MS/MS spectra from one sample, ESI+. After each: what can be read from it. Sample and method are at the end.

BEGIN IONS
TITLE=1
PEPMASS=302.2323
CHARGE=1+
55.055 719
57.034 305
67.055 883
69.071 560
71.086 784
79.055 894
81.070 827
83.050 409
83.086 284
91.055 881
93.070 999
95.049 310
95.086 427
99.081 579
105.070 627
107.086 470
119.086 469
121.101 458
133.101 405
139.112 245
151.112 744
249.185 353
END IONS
Likely formula C16H28O4 ([M+NH4]+, ion C16H32NO4+). Confidence 0.98. Collision energy 27.5.
Annotated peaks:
  249.185 C16H25O2+
  151.112 C10H15O+
  139.112 C9H15O+
  133.101 C10H13+
  121.101 C9H13+
  119.086 C9H11+
  107.086 C8H11+
  105.070 C8H9+
  99.081 C6H11O+
  95.086 C7H11+
  95.049 C6H7O+
  93.070 C7H9+
  91.055 C7H7+
  83.086 C6H11+
  83.050 C5H7O+
  81.070 C6H9+
  79.055 C6H7+
  71.086 C5H11+
  69.071 C5H9+
  67.055 C5H7+
  57.034 C3H5O+
  55.055 C4H7+

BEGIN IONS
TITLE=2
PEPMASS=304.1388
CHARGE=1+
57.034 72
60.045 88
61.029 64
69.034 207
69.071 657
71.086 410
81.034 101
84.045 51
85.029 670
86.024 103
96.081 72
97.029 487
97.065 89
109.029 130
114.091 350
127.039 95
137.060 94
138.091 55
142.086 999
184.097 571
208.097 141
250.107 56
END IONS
Ion formula C13H22NO7+; adduct and structure open. Confidence 0.98. Collision energy 27.5.
Annotated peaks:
  250.107 C13H16NO4+
  208.097 C11H14NO3+
  184.097 C9H14NO3+
  142.086 C7H12NO2+
  138.091 C8H12NO+
  137.060 C8H9O2+
  127.039 C6H7O3+
  114.091 C6H12NO+
  109.029 C6H5O2+
  97.065 C6H9O+
  97.029 C5H5O2+
  96.081 C6H10N+
  86.024 C3H4NO2+
  85.029 C4H5O2+
  84.045 C4H6NO+
  81.034 C5H5O+
  71.086 C5H11+
  69.071 C5H9+
  69.034 C4H5O+
  61.029 C2H5O2+
  60.045 C2H6NO+
  57.034 C3H5O+

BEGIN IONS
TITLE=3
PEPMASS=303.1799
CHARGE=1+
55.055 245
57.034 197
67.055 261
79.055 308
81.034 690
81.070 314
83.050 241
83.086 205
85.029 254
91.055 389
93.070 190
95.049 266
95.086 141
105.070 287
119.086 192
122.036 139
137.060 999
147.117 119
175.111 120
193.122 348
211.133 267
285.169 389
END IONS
Ion formula C15H27O6+; adduct and structure open. Confidence 0.99. Collision energy 27.5.
Annotated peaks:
  285.169 C15H25O5+
  211.133 C12H19O3+
  193.122 C12H17O2+
  175.111 C12H15O+
  147.117 C11H15+
  137.060 C8H9O2+
  122.036 C7H6O2+•
  119.086 C9H11+
  105.070 C8H9+
  95.086 C7H11+
  95.049 C6H7O+
  93.070 C7H9+
  91.055 C7H7+
  85.029 C4H5O2+
  83.086 C6H11+
  83.050 C5H7O+
  81.070 C6H9+
  81.034 C5H5O+
  79.055 C6H7+
  67.055 C5H7+
  57.034 C3H5O+
  55.055 C4H7+

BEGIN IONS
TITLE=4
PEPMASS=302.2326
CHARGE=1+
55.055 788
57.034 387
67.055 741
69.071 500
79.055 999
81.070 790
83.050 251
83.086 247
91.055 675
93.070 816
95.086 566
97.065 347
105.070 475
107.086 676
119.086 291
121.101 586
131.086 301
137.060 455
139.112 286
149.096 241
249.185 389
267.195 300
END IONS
Likely formula C16H28O4 ([M+NH4]+, ion C16H32NO4+). Confidence 0.98. Collision energy 27.5.
Annotated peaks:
  267.195 C16H27O3+
  249.185 C16H25O2+
  149.096 C10H13O+
  139.112 C9H15O+
  137.060 C8H9O2+
  131.086 C10H11+
  121.101 C9H13+
  119.086 C9H11+
  107.086 C8H11+
  105.070 C8H9+
  97.065 C6H9O+
  95.086 C7H11+
  93.070 C7H9+
  91.055 C7H7+
  83.086 C6H11+
  83.050 C5H7O+
  81.070 C6H9+
  79.055 C6H7+
  69.071 C5H9+
  67.055 C5H7+
  57.034 C3H5O+
  55.055 C4H7+

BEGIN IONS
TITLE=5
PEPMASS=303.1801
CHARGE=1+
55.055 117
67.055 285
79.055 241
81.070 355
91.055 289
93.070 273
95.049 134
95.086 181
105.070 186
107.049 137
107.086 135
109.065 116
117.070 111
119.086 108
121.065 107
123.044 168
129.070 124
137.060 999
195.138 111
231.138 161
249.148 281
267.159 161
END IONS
Likely formula C15H26O6 ([M+H]+, ion C15H27O6+). Confidence 0.84. Collision energy 27.5.
Annotated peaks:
  267.159 C15H23O4+
  249.148 C15H21O3+
  231.138 C15H19O2+
  195.138 C12H19O2+
  137.060 C8H9O2+
  129.070 C10H9+
  123.044 C7H7O2+
  121.065 C8H9O+
  119.086 C9H11+
  117.070 C9H9+
  109.065 C7H9O+
  107.086 C8H11+
  107.049 C7H7O+
  105.070 C8H9+
  95.086 C7H11+
  95.049 C6H7O+
  93.070 C7H9+
  91.055 C7H7+
  81.070 C6H9+
  79.055 C6H7+
  67.055 C5H7+
  55.055 C4H7+

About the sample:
Study organism: Cycas revoluta
MS platform: Q Exactive
Project: Reference metabolome of Cycas revoluta, several tissues, redundant spectra removed
